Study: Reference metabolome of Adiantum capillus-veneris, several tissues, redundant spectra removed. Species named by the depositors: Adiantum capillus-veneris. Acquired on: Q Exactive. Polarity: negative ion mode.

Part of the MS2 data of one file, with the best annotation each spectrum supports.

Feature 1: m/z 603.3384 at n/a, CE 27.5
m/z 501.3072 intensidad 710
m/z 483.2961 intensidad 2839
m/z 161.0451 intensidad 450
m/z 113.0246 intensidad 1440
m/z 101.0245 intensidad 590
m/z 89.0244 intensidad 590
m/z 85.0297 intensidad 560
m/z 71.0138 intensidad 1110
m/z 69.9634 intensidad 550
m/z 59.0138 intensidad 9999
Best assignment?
Ion formula C30H51O12-; adduct and structure open. Confidence 0.97.
Assigned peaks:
59.0138 = C2H3O2-
71.0138 = C3H3O2-
85.0297 = C4H5O2-
89.0244 = C3H5O3-
101.0245 = C4H5O3-
113.0246 = C5H5O3-
161.0451 = C6H9O5-
483.2961 = C26H43O8-
501.3072 = C26H45O9-

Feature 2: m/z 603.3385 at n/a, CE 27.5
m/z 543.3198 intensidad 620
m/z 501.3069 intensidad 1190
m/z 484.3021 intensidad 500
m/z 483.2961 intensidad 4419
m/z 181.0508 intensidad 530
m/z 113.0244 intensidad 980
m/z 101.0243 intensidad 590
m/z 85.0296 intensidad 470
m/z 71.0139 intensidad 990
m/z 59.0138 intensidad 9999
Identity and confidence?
Ion formula C30H51O12-; adduct and structure open. Confidence 0.97.
Assigned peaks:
59.0138 = C2H3O2-
71.0139 = C3H3O2-
85.0296 = C4H5O2-
101.0243 = C4H5O3-
113.0244 = C5H5O3-
181.0508 = C9H9O4-
483.2961 = C26H43O8-
501.3069 = C26H45O9-
543.3198 = C28H47O10- loss of C2H4O2

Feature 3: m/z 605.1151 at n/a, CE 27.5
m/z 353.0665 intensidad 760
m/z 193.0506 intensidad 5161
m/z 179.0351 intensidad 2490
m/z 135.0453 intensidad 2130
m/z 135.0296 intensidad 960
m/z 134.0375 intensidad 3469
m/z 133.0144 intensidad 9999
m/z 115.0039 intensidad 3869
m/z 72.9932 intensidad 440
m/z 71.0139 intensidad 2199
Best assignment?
Best formula C27H26O16 as [M-H]-; not identified further.
Assigned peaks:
71.0139 = C3H3O2-
72.9932 = C2HO3-
115.0039 = C4H3O4-
133.0144 = C4H5O5-
134.0375 = C8H6O2-•
135.0296 = C4H7O5-
135.0453 = C8H7O2-
179.0351 = C9H7O4-
193.0506 = C10H9O4-
353.0665 = C19H13O7-

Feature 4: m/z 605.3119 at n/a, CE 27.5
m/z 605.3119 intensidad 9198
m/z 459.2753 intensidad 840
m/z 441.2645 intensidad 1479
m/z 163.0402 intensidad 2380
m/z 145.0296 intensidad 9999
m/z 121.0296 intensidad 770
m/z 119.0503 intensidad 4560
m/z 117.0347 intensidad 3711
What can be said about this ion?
Ion C36H45O8-, likely [M-H]- of C36H46O8; structure open. Confidence 0.89.
Assigned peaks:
117.0347 = C8H5O-
119.0503 = C8H7O-
121.0296 = C7H5O2-
145.0296 = C9H5O2-
163.0402 = C9H7O3-
441.2645 = C27H37O5-
459.2753 = C27H39O6-
605.3119 = precursor

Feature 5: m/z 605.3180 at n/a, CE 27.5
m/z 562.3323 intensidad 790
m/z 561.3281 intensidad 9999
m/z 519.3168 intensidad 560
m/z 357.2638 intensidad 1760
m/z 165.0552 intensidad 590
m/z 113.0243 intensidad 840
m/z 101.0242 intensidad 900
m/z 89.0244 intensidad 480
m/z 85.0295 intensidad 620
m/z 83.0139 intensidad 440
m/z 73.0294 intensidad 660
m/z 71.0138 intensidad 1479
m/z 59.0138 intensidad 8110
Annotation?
Ion C29H49O13-, likely [M-H]- of C29H50O13; structure open. Likely class: Prenol lipids. Confidence 0.95.
Assigned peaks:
59.0138 = C2H3O2-
71.0138 = C3H3O2-
73.0294 = C3H5O2-
83.0139 = C4H3O2-
85.0295 = C4H5O2-
89.0244 = C3H5O3-
101.0242 = C4H5O3-
113.0243 = C5H5O3-
165.0552 = C9H9O3-
561.3281 = C28H49O11- loss of CO2
